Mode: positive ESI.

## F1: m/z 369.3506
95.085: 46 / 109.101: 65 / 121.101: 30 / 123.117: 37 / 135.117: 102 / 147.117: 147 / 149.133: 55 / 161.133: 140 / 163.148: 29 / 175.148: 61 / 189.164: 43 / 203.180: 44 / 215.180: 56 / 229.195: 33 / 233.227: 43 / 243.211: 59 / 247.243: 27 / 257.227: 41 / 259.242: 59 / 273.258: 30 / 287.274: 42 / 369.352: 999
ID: Ion formula C27H45+; adduct and structure open. Likely class: Steroids and steroid derivatives. (p = 1.00). Retention 1668 s.
Assigned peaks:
m/z 369.352 precursor
m/z 287.274 C21H35+
m/z 273.258 C20H33+
m/z 259.242 C19H31+
m/z 257.227 C19H29+
m/z 247.243 C18H31+
m/z 243.211 C18H27+
m/z 233.227 C17H29+
m/z 229.195 C17H25+
m/z 215.180 C16H23+
m/z 203.180 C15H23+
m/z 189.164 C14H21+
m/z 175.148 C13H19+
m/z 163.148 C12H19+
m/z 161.133 C12H17+
m/z 149.133 C11H17+
m/z 147.117 C11H15+
m/z 135.117 C10H15+
m/z 123.117 C9H15+
m/z 121.101 C9H13+
m/z 109.101 C8H13+
m/z 95.085 C7H11+

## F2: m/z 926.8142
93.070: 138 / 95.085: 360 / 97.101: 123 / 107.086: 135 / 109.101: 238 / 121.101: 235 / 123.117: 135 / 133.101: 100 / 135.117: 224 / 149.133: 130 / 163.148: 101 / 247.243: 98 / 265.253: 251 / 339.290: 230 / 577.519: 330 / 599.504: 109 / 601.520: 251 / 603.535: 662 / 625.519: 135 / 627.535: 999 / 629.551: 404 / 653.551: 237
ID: triacylglycerol; TG 56:5; C59H104O6; [M+NH4]+. Retention 1670 s.
Assigned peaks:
m/z 653.551 C43H73O4+
m/z 629.551 C41H73O4+
m/z 627.535 C41H71O4+
m/z 625.519 C41H69O4+
m/z 603.535 C39H71O4+
m/z 601.520 C39H69O4+
m/z 599.504 C39H67O4+
m/z 577.519 C37H69O4+
m/z 339.290 C21H39O3+
m/z 265.253 C18H33O+
m/z 247.243 C18H31+
m/z 163.148 C12H19+
m/z 149.133 C11H17+
m/z 135.117 C10H15+
m/z 133.101 C10H13+
m/z 123.117 C9H15+
m/z 121.101 C9H13+
m/z 109.101 C8H13+
m/z 107.086 C8H11+
m/z 97.101 C7H13+
m/z 95.085 C7H11+
m/z 93.070 C7H9+

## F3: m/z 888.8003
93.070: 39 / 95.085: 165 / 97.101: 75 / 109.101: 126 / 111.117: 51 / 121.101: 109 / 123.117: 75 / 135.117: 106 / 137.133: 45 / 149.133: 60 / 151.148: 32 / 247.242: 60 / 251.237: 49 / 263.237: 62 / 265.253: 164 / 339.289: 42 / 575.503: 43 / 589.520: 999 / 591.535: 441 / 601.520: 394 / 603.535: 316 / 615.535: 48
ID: Lipid: TG 53:3 (C56H102O6, [M+NH4]+). Only the total of carbons and double bonds is known. Retention 1672 s.
Assigned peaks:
m/z 615.535 C40H71O4+
m/z 603.535 C39H71O4+
m/z 601.520 C39H69O4+
m/z 591.535 C38H71O4+
m/z 589.520 C38H69O4+
m/z 575.503 C37H67O4+
m/z 339.289 C21H39O3+
m/z 265.253 C18H33O+
m/z 263.237 C18H31O+
m/z 251.237 C17H31O+
m/z 247.242 C18H31+
m/z 149.133 C11H17+
m/z 137.133 C10H17+
m/z 135.117 C10H15+
m/z 123.117 C9H15+
m/z 121.101 C9H13+
m/z 111.117 C8H15+
m/z 109.101 C8H13+
m/z 97.101 C7H13+
m/z 95.085 C7H11+

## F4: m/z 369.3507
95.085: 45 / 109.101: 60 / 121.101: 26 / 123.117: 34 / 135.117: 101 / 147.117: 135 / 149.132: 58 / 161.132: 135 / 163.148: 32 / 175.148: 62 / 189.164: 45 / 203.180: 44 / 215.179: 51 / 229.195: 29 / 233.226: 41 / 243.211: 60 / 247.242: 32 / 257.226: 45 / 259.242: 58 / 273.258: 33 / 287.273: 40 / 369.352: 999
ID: Ion formula C27H45+; adduct and structure open. Likely class: Steroids and steroid derivatives. (p = 1.00). Retention 1676 s.
Assigned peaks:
m/z 369.352 precursor
m/z 287.273 C21H35+
m/z 273.258 C20H33+
m/z 259.242 C19H31+
m/z 257.226 C19H29+
m/z 247.242 C18H31+
m/z 243.211 C18H27+
m/z 233.226 C17H29+
m/z 229.195 C17H25+
m/z 215.179 C16H23+
m/z 203.180 C15H23+
m/z 189.164 C14H21+
m/z 175.148 C13H19+
m/z 163.148 C12H19+
m/z 161.132 C12H17+
m/z 149.132 C11H17+
m/z 147.117 C11H15+
m/z 135.117 C10H15+
m/z 123.117 C9H15+
m/z 121.101 C9H13+
m/z 109.101 C8H13+
m/z 95.085 C7H11+

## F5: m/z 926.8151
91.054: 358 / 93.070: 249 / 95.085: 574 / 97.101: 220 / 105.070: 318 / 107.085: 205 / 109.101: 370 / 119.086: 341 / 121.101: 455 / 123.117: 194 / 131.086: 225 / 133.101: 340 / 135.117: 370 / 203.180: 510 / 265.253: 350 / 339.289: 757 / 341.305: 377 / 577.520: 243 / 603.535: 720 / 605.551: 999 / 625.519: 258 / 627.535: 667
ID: Level 3: TG 56:5 | C59H104O6 | [M+NH4]+. Retention 1679 s.
Assigned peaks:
m/z 627.535 C41H71O4+
m/z 625.519 C41H69O4+
m/z 605.551 C39H73O4+
m/z 603.535 C39H71O4+
m/z 577.520 C37H69O4+
m/z 341.305 C21H41O3+
m/z 339.289 C21H39O3+
m/z 265.253 C18H33O+
m/z 203.180 C15H23+
m/z 135.117 C10H15+
m/z 133.101 C10H13+
m/z 131.086 C10H11+
m/z 123.117 C9H15+
m/z 121.101 C9H13+
m/z 119.086 C9H11+
m/z 109.101 C8H13+
m/z 107.085 C8H11+
m/z 105.070 C8H9+
m/z 97.101 C7H13+
m/z 95.085 C7H11+
m/z 93.070 C7H9+
m/z 91.054 C7H7+

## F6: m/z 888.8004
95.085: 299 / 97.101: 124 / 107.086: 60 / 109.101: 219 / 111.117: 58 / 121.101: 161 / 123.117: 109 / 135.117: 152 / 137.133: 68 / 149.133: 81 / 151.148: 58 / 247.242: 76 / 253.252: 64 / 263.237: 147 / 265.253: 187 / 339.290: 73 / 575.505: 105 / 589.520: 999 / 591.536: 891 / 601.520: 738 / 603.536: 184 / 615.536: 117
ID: [M+NH4]+ of TG 53:3, C56H102O6 (rule-based lipid annotation). Retention 1681 s.
Assigned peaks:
m/z 615.536 C40H71O4+
m/z 603.536 C39H71O4+
m/z 601.520 C39H69O4+
m/z 591.536 C38H71O4+
m/z 589.520 C38H69O4+
m/z 575.505 C37H67O4+
m/z 339.290 C21H39O3+
m/z 265.253 C18H33O+
m/z 263.237 C18H31O+
m/z 253.252 C17H33O+
m/z 247.242 C18H31+
m/z 151.148 C11H19+
m/z 149.133 C11H17+
m/z 137.133 C10H17+
m/z 135.117 C10H15+
m/z 123.117 C9H15+
m/z 121.101 C9H13+
m/z 111.117 C8H15+
m/z 109.101 C8H13+
m/z 107.086 C8H11+
m/z 97.101 C7H13+
m/z 95.085 C7H11+

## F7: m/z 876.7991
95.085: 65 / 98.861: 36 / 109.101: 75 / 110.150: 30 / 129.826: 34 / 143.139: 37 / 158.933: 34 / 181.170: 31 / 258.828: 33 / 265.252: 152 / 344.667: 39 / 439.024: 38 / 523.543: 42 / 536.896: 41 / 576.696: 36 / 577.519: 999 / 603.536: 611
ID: triacylglycerol; TG 52:2; C55H102O6; [M+NH4]+. Retention 1683 s.
Assigned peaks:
m/z 603.536 C39H71O4+
m/z 577.519 C37H69O4+
m/z 265.252 C18H33O+
m/z 109.101 C8H13+
m/z 95.085 C7H11+

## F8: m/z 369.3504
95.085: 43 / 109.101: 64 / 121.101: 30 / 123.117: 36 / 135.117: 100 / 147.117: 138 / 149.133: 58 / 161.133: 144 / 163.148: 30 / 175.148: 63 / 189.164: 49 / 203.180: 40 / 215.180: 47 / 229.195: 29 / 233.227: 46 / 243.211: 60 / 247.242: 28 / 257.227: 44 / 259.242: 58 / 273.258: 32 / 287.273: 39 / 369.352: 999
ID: Ion formula C27H45+; adduct and structure open. Likely class: Steroids and steroid derivatives. (p = 1.00). Retention 1685 s.
Assigned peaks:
m/z 369.352 precursor
m/z 287.273 C21H35+
m/z 273.258 C20H33+
m/z 259.242 C19H31+
m/z 257.227 C19H29+
m/z 247.242 C18H31+
m/z 243.211 C18H27+
m/z 233.227 C17H29+
m/z 229.195 C17H25+
m/z 215.180 C16H23+
m/z 203.180 C15H23+
m/z 189.164 C14H21+
m/z 175.148 C13H19+
m/z 163.148 C12H19+
m/z 161.133 C12H17+
m/z 149.133 C11H17+
m/z 147.117 C11H15+
m/z 135.117 C10H15+
m/z 123.117 C9H15+
m/z 121.101 C9H13+
m/z 109.101 C8H13+
m/z 95.085 C7H11+

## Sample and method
Source: Homo sapiens
Instrument: LTQ Velos ETD
Preparation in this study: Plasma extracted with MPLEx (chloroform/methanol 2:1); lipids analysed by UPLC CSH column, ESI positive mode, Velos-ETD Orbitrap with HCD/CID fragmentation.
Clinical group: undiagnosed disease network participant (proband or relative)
Method: LC-MS/MS lipidomics, positive mode
Material: blood plasma
Title: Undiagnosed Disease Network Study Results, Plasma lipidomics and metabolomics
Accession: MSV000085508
